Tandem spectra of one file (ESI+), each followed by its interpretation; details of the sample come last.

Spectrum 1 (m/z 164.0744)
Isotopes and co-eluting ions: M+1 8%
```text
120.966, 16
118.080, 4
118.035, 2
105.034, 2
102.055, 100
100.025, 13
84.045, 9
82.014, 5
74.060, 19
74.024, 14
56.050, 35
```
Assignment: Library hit: S-methylmethionine; C6H14NO2S; [M]+; C[S+](C)CCC(N)C(=O)O. Belongs to Organic acids and derivatives / Carboxylic acids and derivatives. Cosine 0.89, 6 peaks. Elutes at 10.1 min. CE 40.
Peak formulas, by exact mass: 102.055 C4H8NO2+ from *CCC(N)C(=O)O | 84.045 C4H6NO+ (loss of C2H8OS) | 74.060 C3H8NO+ (loss of C3H6OS) | 74.024 C2H4NO2+ (loss of C4H10S) | 56.050 C3H6N+ (loss of C3H8O2S)

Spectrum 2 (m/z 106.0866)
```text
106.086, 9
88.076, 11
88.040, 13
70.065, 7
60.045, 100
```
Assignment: Likely formula C4H11NO2 ([M+H]+, ion C4H12NO2+). (p = 1.00). Elutes at 9.6 min. CE 40.
Peak formulas, by exact mass: 106.086 precursor | 88.076 C4H10NO+ (loss of H2O) | 70.065 C4H8N+ (loss of 2 H2O) | 60.045 C2H6NO+ (loss of C2H6O)
Possible structures for C4H11NO2 [M+H]+ (probability): Diethanolamine, OCCNCCO, p=13% | something else, p=87%

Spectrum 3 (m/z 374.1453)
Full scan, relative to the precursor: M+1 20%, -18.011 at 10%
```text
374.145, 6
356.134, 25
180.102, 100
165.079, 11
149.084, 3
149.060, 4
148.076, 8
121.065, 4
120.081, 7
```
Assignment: Likely formula C16H23NO9 ([M+H]+, ion C16H24NO9+). Likely class: Organooxygen compounds. (p = 0.99). Elutes at 9.5 min. CE 40.
Peak formulas, by exact mass: 374.145 precursor | 356.134 C16H22NO8+ (loss of H2O) | 180.102 C10H14NO2+ (loss of C6H10O7) | 165.079 C9H11NO2+• | 149.060 C9H9O2+ | 148.076 C9H10NO+ | 120.081 C8H10N+
Possible structures for C16H23NO9 [M+H]+ (probability): CNCC(O)c1ccc(OC2OC(C(=O)O)C(O)C(O)C2O)c(OC)c1, p=44% | something else, p=56%

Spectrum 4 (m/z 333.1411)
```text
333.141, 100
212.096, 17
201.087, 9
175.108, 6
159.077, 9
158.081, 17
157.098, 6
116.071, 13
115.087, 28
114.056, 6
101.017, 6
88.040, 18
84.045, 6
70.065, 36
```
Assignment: Likely formula C12H20N4O7 ([M+H]+, ion C12H21N4O7+). Likely class: Carboxylic acids and derivatives. (p = 0.94). Elutes at 9.5 min. CE 40.
Peak formulas, by exact mass: 333.141 precursor | 201.087 C8H13N2O4+ (loss of C4H8N2O3) | 175.108 C7H15N2O3+ (loss of C5H6N2O4) | 159.077 C6H11N2O3+ (loss of C6H10N2O4) | 158.081 C7H12NO3+ (loss of C5H9N3O4) | 157.098 C7H13N2O2+ (loss of C5H8N2O5) | 116.071 C5H10NO2+ | 115.087 C5H11N2O+ | 114.056 C5H8NO2+ | 88.040 C3H6NO2+ | 84.045 C4H6NO+ | 70.065 C4H8N+
Possible structures for C12H20N4O7 [M+H]+ (probability): CC(=O)NC(CCCNC(=N)NC(CC(=O)O)C(=O)O)C(=O)O (in silico), p=22% | something else, p=78%

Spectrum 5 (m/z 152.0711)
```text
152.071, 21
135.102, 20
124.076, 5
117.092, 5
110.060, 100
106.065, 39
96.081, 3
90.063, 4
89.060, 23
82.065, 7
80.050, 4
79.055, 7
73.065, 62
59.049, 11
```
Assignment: Ion formula C8H10NO2+; adduct and structure open. (p = 0.97). Elutes at 10.1 min. CE 40.
Peak formulas, by exact mass: 152.071 precursor | 124.076 C7H10NO+ (loss of CO) | 110.060 C6H8NO+ (loss of C2H2O) | 106.065 C7H8N+ (loss of CH2O2) | 82.065 C5H8N+ (loss of C3H2O2) | 79.055 C6H7+ (loss of C2H3NO2) | 59.049 C3H7O+ (loss of C5H3NO)

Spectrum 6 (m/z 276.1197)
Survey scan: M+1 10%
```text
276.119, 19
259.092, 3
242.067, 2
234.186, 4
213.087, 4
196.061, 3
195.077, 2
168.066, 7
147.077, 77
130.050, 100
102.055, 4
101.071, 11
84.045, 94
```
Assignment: Neutral formula C10H17N3O6 ([M+H]+); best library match gamma-Glutamylglutamine, SMILES NC(=O)CCC(NC(=O)CCC(N)C(=O)O)C(=O)O. The spectrum does not separate it from Glu-Gln (NC(=O)CCC(NC(=O)C(N)CCC(=O)O)C(=O)O). Belongs to Organic acids and derivatives / Carboxylic acids and derivatives. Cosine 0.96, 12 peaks. Elutes at 9.6 min. CE 40.
Peak formulas, by exact mass: 276.119 precursor | 259.092 C10H15N2O6+ (loss of NH3) | 213.087 C9H13N2O4+ (loss of CH5NO2) | 196.061 C9H10NO4+ (loss of CH8N2O2) | 195.077 C9H11N2O3+ (loss of CH7NO3) | 168.066 C8H10NO3+ (loss of C2H8N2O3) | 147.077 C5H11N2O3+ (loss of C5H7NO3) | 130.050 C5H8NO3+ (loss of C5H10N2O3) | 102.055 C4H8NO2+ (loss of C6H10N2O4) | 101.071 C4H9N2O+ (loss of C6H9NO5) | 84.045 C4H6NO+ (loss of C6H12N2O5)

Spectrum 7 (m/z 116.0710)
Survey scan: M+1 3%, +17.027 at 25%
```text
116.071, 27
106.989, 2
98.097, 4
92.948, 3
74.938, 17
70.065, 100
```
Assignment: Ion formula C5H10NO2+; adduct and structure open. Likely class: Carboxylic acids and derivatives. May be an in-source fragment. (p = 0.99). Elutes at 9.6 min. CE 40.
Peak formulas, by exact mass: 116.071 precursor | 70.065 C4H8N+ (loss of CH2O2)

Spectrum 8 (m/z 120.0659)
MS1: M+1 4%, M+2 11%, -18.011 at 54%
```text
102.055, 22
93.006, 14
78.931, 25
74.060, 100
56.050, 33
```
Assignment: Likely formula C4H9NO3 ([M+H]+, ion C4H10NO3+). Likely class: Carboxylic acids and derivatives. (p = 0.99). Elutes at 9.9 min. CE 40.
Peak formulas, by exact mass: 102.055 C4H8NO2+ (loss of H2O) | 74.060 C3H8NO+ (loss of CH2O2) | 56.050 C3H6N+ (loss of CH2O2 + H2O)
Possible structures for C4H9NO3 [M+H]+ (probability): threonine, CC(O)C(N)C(=O)O, p=17% | Homoserine, NC(CCO)C(=O)O, p=16% | O=C(O)CNCCO, p=5% | something else, p=62%

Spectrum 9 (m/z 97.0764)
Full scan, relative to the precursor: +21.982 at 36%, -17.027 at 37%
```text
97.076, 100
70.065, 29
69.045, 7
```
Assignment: Ion formula C5H9N2+; adduct and structure open. This ion alone may not settle the call. (p = 0.97). Elutes at 9.6 min. CE 40.
Peak formulas, by exact mass: 97.076 precursor | 70.065 C4H8N+ (loss of HCN) | 69.045 C3H5N2+ (loss of C2H4)

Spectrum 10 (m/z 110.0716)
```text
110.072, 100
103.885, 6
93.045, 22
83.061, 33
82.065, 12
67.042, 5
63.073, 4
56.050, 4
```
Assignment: Likely formula C5H7N3 ([M+H]+, ion C5H8N3+). (p = 0.88). Elutes at 10.2 min. CE 40.
Peak formulas, by exact mass: 110.072 precursor | 93.045 C5H5N2+ (loss of NH3) | 83.061 C4H7N2+ (loss of HCN) | 56.050 C3H6N+ (loss of C2H2N2)

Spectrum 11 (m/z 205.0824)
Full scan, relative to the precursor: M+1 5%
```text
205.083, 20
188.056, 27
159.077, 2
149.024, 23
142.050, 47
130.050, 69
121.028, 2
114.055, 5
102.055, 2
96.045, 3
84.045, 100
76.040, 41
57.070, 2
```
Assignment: Putatively Glutamylglycine (C7H12N2O5, [M+H]+): NC(CCC(=O)NCC(=O)O)C(=O)O. Compound class: Organic acids and derivatives / Carboxylic acids and derivatives. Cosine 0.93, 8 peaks. Elutes at 9.7 min. CE 40.
Peak formulas, by exact mass: 205.083 precursor | 188.056 C7H10NO5+ (loss of NH3) | 159.077 C6H11N2O3+ (loss of CH2O2) | 142.050 C6H8NO3+ (loss of CH5NO2) | 130.050 C5H8NO3+ (loss of C2H5NO2) | 114.055 C5H8NO2+ (loss of C2H5NO3) | 102.055 C4H8NO2+ from *CCC(N)C(=O)O | 96.045 C5H6NO+ (loss of C2H7NO4) | 84.045 C4H6NO+ (loss of C3H7NO4) | 76.040 C2H6NO2+ (loss of C5H7NO3)

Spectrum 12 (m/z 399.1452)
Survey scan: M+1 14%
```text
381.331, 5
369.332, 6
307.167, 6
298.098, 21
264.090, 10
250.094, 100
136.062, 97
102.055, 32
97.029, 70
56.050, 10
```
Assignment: S-adenosyl-L-methionine, C15H22N6O5S, [M+H]+, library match (level 2). SMILES C[S+](CCC(N)C(=O)[O-])CC1OC(n2cnc3c(N)ncnc32)C(O)C1O. Compound class: Nucleosides, nucleotides, and analogues / 5-deoxyribonucleosides. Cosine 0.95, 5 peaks. Elutes at 10.0 min. CE 40.
Peak formulas, by exact mass: 298.098 C11H16N5O3S+ (loss of C4H7NO2) | 250.094 C10H12N5O3+ from *CC1OC(n2cnc3c(N)ncnc32)C(O)C1O | 136.062 C5H6N5+ protonated adenine | 102.055 C4H8NO2+ | 97.029 C5H5O2+

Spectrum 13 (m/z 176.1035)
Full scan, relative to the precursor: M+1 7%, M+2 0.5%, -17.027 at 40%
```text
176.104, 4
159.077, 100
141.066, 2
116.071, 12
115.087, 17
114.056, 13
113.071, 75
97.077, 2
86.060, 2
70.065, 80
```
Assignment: [M+H]+ of Citrulline (C6H13N3O3); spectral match. O=C(N)NCCCC(N)C(=O)O. Class: Organic acids and derivatives > Carboxylic acids and derivatives. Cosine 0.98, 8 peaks. Elutes at 9.7 min. CE 40.
Peak formulas, by exact mass: 176.104 precursor | 159.077 C6H11N2O3+ (loss of NH3) | 141.066 C6H9N2O2+ (loss of H2O + NH3) | 116.071 C5H10NO2+ from *CCCC(N)C(=O)O | 115.087 C5H11N2O+ (loss of CH3NO2) | 114.056 C5H8NO2+ (loss of CH6N2O) | 113.071 C5H9N2O+ (loss of CH5NO2) | 97.077 C5H9N2+ (loss of CH5NO3) | 86.060 C4H8NO+ (loss of C2H6N2O2) | 70.065 C4H8N+ (loss of C2H6N2O3)

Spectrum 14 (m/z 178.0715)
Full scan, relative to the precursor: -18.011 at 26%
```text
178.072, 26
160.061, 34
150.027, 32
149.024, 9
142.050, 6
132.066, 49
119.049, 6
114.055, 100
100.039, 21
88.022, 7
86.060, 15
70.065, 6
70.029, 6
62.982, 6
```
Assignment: Likely formula C6H11NO5 ([M+H]+, ion C6H12NO5+). Likely class: Carboxylic acids and derivatives. (p = 0.96). Elutes at 9.4 min. CE 40.
Peak formulas, by exact mass: 178.072 precursor | 160.061 C6H10NO4+ (loss of H2O) | 142.050 C6H8NO3+ (loss of 2 H2O) | 132.066 C5H10NO3+ (loss of CH2O2) | 114.055 C5H8NO2+ (loss of CH2O2 + H2O) | 100.039 C4H6NO2+ (loss of C2H6O3) | 86.060 C4H8NO+ (loss of C2H4O4) | 70.065 C4H8N+ (loss of C2H4O5) | 70.029 C3H4NO+ (loss of C3H8O4)

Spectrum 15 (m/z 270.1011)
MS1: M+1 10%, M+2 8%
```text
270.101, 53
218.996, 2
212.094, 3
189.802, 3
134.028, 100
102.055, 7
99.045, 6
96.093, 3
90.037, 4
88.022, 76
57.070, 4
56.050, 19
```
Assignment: Likely formula C9H19NO6S ([M+H]+, ion C9H20NO6S+). Likely class: Carboxylic acids and derivatives. (p = 0.99). Elutes at 9.8 min. CE 40.
Peak formulas, by exact mass: 270.101 precursor | 134.028 C4H8NO2S+ (loss of C5H12O4) | 102.055 C4H8NO2+ (loss of C5H12O4S) | 99.045 C5H7O2+ (loss of C4H13NO4S) | 88.022 C3H6NS+ (loss of C6H14O6) | 56.050 C3H6N+
Possible structures for C9H19NO6S [M+H]+ (probability): NC(CCSCC(O)C(O)C(O)CO)C(=O)O (in silico), p=18% | something else, p=82%

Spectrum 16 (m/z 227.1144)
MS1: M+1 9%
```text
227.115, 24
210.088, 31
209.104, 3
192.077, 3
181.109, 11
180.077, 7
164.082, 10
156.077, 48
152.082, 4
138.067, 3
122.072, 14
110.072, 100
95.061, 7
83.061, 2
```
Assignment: C9H14N4O3, seen as [M+H]+. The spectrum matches Carnosine, NCCC(=O)NC(Cc1cnc[nH]1)C(=O)O (MSI level 2). (Organic acids and derivatives / Peptidomimetics). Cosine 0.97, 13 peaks. Elutes at 9.5 min. CE 40.
Peak formulas, by exact mass: 227.115 precursor | 210.088 C9H12N3O3+ (loss of NH3) | 209.104 C9H13N4O2+ (loss of H2O) | 192.077 C9H10N3O2+ (loss of H2O + NH3) | 181.109 C8H13N4O+ (loss of CH2O2) | 180.077 C8H10N3O2+ (loss of CH5NO) | 164.082 C8H10N3O+ (loss of CH5NO2) | 156.077 C6H10N3O2+ from *NC(Cc1cnc[nH]1)C(=O)O | 152.082 C7H10N3O+ (loss of C2H5NO2) | 138.067 C6H8N3O+ (loss of C3H7NO2) | 122.072 C6H8N3+ (loss of C3H7NO3) | 110.072 C5H8N3+ histidine immonium | 95.061 C5H7N2+ (loss of C4H8N2O3) | 83.061 C4H7N2+ from *Cc1cnc[nH]1

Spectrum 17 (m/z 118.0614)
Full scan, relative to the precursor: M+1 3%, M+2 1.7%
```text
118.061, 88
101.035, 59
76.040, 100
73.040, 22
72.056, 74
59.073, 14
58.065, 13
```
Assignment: Likely formula C3H7N3O2 ([M+H]+, ion C3H8N3O2+). Likely class: Carboxylic acids and derivatives. (p = 1.00). Elutes at 9.6 min. CE 40.
Peak formulas, by exact mass: 118.061 precursor | 101.035 C3H5N2O2+ (loss of NH3) | 76.040 C2H6NO2+ (loss of CH2N2) | 73.040 C2H5N2O+ (loss of CH3NO)

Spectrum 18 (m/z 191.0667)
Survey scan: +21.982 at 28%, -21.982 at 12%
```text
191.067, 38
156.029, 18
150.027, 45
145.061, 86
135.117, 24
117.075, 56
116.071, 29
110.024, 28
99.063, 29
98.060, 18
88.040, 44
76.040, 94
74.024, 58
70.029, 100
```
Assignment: Likely formula C6H10N2O5 ([M+H]+, ion C6H11N2O5+). (p = 1.00). Elutes at 9.7 min. CE 40.
Peak formulas, by exact mass: 191.067 precursor | 156.029 C6H6NO4+ (loss of H2O + NH3) | 145.061 C5H9N2O3+ (loss of CH2O2) | 116.071 C5H10NO2+ (loss of CHNO3) | 110.024 C5H4NO2+ (loss of CH7NO3) | 98.060 C5H8NO+ (loss of CH3NO4) | 88.040 C3H6NO2+ (loss of C3H5NO3) | 76.040 C2H6NO2+ (loss of C4H5NO3) | 74.024 C2H4NO2+ (loss of C4H7NO3) | 70.029 C3H4NO+ (loss of C3H7NO4)
Possible structures for C6H10N2O5 [M+H]+ (probability): H-ASP(GLY-OH)-OH, NC(CC(=O)NCC(=O)O)C(=O)O, p=10% | NC(CC(=O)O)C(=O)NCC(=O)O, p=6% | something else, p=84%

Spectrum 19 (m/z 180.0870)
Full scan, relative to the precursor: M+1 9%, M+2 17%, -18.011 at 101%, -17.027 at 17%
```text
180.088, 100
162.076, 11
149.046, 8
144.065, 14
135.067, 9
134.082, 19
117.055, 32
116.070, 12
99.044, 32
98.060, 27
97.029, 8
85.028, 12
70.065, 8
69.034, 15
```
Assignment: Likely formula C6H13NO5 ([M+H]+, ion C6H14NO5+). Likely class: Carboxylic acids and derivatives. (p = 0.95). Elutes at 10.0 min. CE 40.
Peak formulas, by exact mass: 180.088 precursor | 162.076 C6H12NO4+ (loss of H2O) | 144.065 C6H10NO3+ (loss of 2 H2O) | 134.082 C5H12NO3+ (loss of CH2O2) | 117.055 C5H9O3+ (loss of CH5NO2) | 116.070 C5H10NO2+ (loss of CH2O2 + H2O) | 99.044 C5H7O2+ (loss of CH7NO3) | 98.060 C5H8NO+ (loss of CH6O4) | 97.029 C5H5O2+ (loss of CH9NO3) | 85.028 C4H5O2+ (loss of C2H9NO3) | 70.065 C4H8N+ (loss of C2H6O5) | 69.034 C4H5O+ (loss of C2H9NO4)
Possible structures for C6H13NO5 [M+H]+ (probability): 2-amino-4,5-dihydroxy-4-(hydroxymethyl)pentanoic acid, NC(CC(O)(CO)CO)C(=O)O, p=4% | NC(C(=O)O)C(O)CC(O)CO (in silico), p=3% | 2-amino-4,5,6-trihydroxyhexanoic acid, NC(CC(O)C(O)CO)C(=O)O (in silico), p=3% | something else, p=90%

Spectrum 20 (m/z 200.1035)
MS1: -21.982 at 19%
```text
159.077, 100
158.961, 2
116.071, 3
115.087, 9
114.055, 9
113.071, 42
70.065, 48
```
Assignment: Ion formula C8H14N3O3+; adduct and structure open. Likely class: Carboxylic acids and derivatives. (p = 0.96). Elutes at 9.6 min. CE 40.
Peak formulas, by exact mass: 159.077 C6H11N2O3+ (loss of C2H3N) | 115.087 C5H11N2O+ (loss of C3H3NO2) | 114.055 C5H8NO2+ (loss of C3H6N2O) | 113.071 C5H9N2O+ (loss of C3H5NO2) | 70.065 C4H8N+ (loss of C4H6N2O3)

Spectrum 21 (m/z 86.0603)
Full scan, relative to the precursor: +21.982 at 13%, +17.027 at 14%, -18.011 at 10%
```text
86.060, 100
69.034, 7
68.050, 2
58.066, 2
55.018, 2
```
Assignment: Likely formula C4H7NO ([M+H]+, ion C4H8NO+). (p = 0.97). Elutes at 9.7 min. CE 40.
Peak formulas, by exact mass: 86.060 precursor | 69.034 C4H5O+ (loss of NH3) | 68.050 C4H6N+ (loss of H2O) | 58.066 C3H8N+ (loss of CO) | 55.018 C3H3O+ (loss of CH5N)
Possible structures for C4H7NO [M+H]+ (probability): 2-Pyrrolidinone, OC1=NCCC1, p=15% | something else, p=85%

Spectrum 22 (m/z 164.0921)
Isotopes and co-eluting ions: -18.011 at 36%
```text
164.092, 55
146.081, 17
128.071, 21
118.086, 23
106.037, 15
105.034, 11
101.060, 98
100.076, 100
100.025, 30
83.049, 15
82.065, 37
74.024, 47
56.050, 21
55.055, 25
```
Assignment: Likely formula C6H13NO4 ([M+H]+, ion C6H14NO4+). Likely class: Carboxylic acids and derivatives. (p = 0.99). Elutes at 9.5 min. CE 40.
Peak formulas, by exact mass: 164.092 precursor | 146.081 C6H12NO3+ (loss of H2O) | 128.071 C6H10NO2+ (loss of 2 H2O) | 118.086 C5H12NO2+ (loss of CH2O2) | 101.060 C5H9O2+ (loss of CH5NO2) | 100.076 C5H10NO+ (loss of CH2O2 + H2O) | 83.049 C5H7O+ (loss of CH7NO3) | 82.065 C5H8N+ (loss of CH6O4) | 74.024 C2H4NO2+ (loss of C4H10O2) | 56.050 C3H6N+ (loss of C3H8O4) | 55.055 C4H7+ (loss of C2H7NO4)
Possible structures for C6H13NO4 [M+H]+ (probability): 2-amino-5,6-dihydroxyhexanoic acid, NC(CCC(O)CO)C(=O)O, p=15% | 2-amino-6,6-dihydroxyhexanoic acid, NC(CCCC(O)O)C(=O)O, p=6% | something else, p=79%

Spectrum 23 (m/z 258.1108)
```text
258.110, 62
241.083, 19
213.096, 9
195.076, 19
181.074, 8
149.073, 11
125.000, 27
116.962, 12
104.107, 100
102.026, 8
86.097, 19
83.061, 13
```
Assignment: Ion formula C8H21NO6P+; adduct and structure open. Likely class: Glycerophospholipids. (p = 0.97). Elutes at 9.7 min. CE 40.
Peak formulas, by exact mass: 258.110 precursor | 125.000 C2H6O4P+ (loss of C6H15NO2) | 104.107 C5H14NO+ (loss of C3H7O5P) | 86.097 C5H12N+ (loss of C3H9O6P)

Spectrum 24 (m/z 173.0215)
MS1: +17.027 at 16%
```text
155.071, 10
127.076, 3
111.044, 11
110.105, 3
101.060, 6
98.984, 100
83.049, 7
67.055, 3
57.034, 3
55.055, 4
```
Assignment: Likely formula C3H9O6P ([M+H]+, ion C3H10O6P+). (p = 0.95). Elutes at 9.6 min. CE 40.
Peak formulas, by exact mass: 98.984 H4O4P+ (loss of C3H6O2)
Possible structures for C3H9O6P [M+H]+ (probability): Glycerol 3-phosphate, O=P(O)(O)OCC(O)CO, p=17% | Glycerol 2-phosphate, O=P(O)(O)OC(CO)CO, p=8% | 1,1-dihydroxypropan-2-yl dihydrogen phosphate, CC(OP(=O)(O)O)C(O)O, p=4% | 1,2-dihydroxypropyl dihydrogen phosphate, CC(O)C(O)OP(=O)(O)O, p=4% | something else, p=67%

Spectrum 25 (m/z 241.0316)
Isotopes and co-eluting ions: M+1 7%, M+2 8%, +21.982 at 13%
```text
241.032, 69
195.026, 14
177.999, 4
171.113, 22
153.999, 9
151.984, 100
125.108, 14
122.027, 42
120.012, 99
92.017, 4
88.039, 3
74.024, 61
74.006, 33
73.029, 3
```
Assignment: Putatively Cystine (C6H12N2O4S2, [M+H]+): NC(CSSCC(N)C(=O)O)C(=O)O. Compound class: Organic acids and derivatives > Carboxylic acids and derivatives. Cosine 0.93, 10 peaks. Elutes at 9.9 min. CE 40.
Peak formulas, by exact mass: 241.032 precursor | 195.026 C5H11N2O2S2+ (loss of CH2O2) | 177.999 C5H8NO2S2+ (loss of CH5NO2) | 153.999 C3H8NO2S2+ (loss of C3H5NO2) | 151.984 C3H6NO2S2+ (loss of C3H7NO2) | 122.027 C3H8NO2S+ (loss of C3H5NO2S) | 120.012 C3H6NO2S+ (loss of C3H7NO2S) | 92.017 C2H6NOS+ (loss of C4H7NO3S) | 88.039 C3H6NO2+ (loss of C3H7NO2S2) | 74.024 C2H4NO2+ (loss of C4H9NO2S2) | 74.006 C2H4NS+ (loss of C4H9NO4S) | 73.029 C3H5O2+ (loss of C3H8N2O2S2)

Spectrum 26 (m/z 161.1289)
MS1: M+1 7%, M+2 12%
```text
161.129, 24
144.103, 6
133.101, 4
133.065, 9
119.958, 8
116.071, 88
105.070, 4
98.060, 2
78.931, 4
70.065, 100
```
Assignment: Ion formula C7H17N2O2+; adduct and structure open. Likely class: Carboxylic acids and derivatives. (p = 1.00). Elutes at 10.0 min. CE 40.
Peak formulas, by exact mass: 161.129 precursor | 144.103 C7H14NO2+ (loss of NH3) | 116.071 C5H10NO2+ (loss of C2H7N) | 70.065 C4H8N+ (loss of C3H9NO2)

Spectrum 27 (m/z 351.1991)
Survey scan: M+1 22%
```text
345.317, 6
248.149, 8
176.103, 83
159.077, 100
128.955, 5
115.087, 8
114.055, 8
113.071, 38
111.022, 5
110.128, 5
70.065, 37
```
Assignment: Ion formula C12H27N6O6+; adduct and structure open. Likely class: Carboxylic acids and derivatives. (p = 1.00). Elutes at 9.6 min. CE 40.
Peak formulas, by exact mass: 176.103 C6H14N3O3+ (loss of C6H13N3O3) | 159.077 C6H11N2O3+ (loss of C6H16N4O3) | 115.087 C5H11N2O+ | 114.055 C5H8NO2+ | 113.071 C5H9N2O+ | 70.065 C4H8N+

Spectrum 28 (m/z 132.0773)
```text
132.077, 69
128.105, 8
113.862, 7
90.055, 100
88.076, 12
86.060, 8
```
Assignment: Likely formula C4H9N3O2 ([M+H]+, ion C4H10N3O2+). Likely class: Carboxylic acids and derivatives. (p = 0.92). Elutes at 9.9 min. CE 40.
Peak formulas, by exact mass: 132.077 precursor | 90.055 C3H8NO2+ (loss of CH2N2)
Possible structures for C4H9N3O2 [M+H]+ (probability): Creatine, CN(CC(=O)O)C(=N)N, p=48% | something else, p=52%

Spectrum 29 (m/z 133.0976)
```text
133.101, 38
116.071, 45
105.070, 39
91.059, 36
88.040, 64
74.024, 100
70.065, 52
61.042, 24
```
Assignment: Ion formula C5H13N2O2+; adduct and structure open. Likely class: Carboxylic acids and derivatives. (p = 1.00). Elutes at 9.5 min. CE 40.
Peak formulas, by exact mass: 116.071 C5H10NO2+ (loss of NH3) | 88.040 C3H6NO2+ (loss of C2H7N) | 74.024 C2H4NO2+ (loss of C3H9N) | 70.065 C4H8N+ (loss of CH5NO2)

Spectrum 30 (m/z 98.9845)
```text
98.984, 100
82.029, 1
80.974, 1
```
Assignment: Ion formula H4O4P+; adduct and structure open. May be an in-source fragment. (p = 0.94). Elutes at 9.6 min. CE 40.
Peak formulas, by exact mass: 98.984 precursor | 80.974 H2O3P+ (loss of H2O)

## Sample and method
Instrument: Thermo Q Exactive HF-X Orbitrap
Study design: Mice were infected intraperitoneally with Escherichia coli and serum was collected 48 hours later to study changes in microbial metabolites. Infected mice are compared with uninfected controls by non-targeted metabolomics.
Sample: method: positive ion data-dependent MS/MS; run type: pooled QC; material: Blood (serum); chromatography: HILIC; SeQuant ZIC- pHILIC (150 x 2.1mm,5um)
Project: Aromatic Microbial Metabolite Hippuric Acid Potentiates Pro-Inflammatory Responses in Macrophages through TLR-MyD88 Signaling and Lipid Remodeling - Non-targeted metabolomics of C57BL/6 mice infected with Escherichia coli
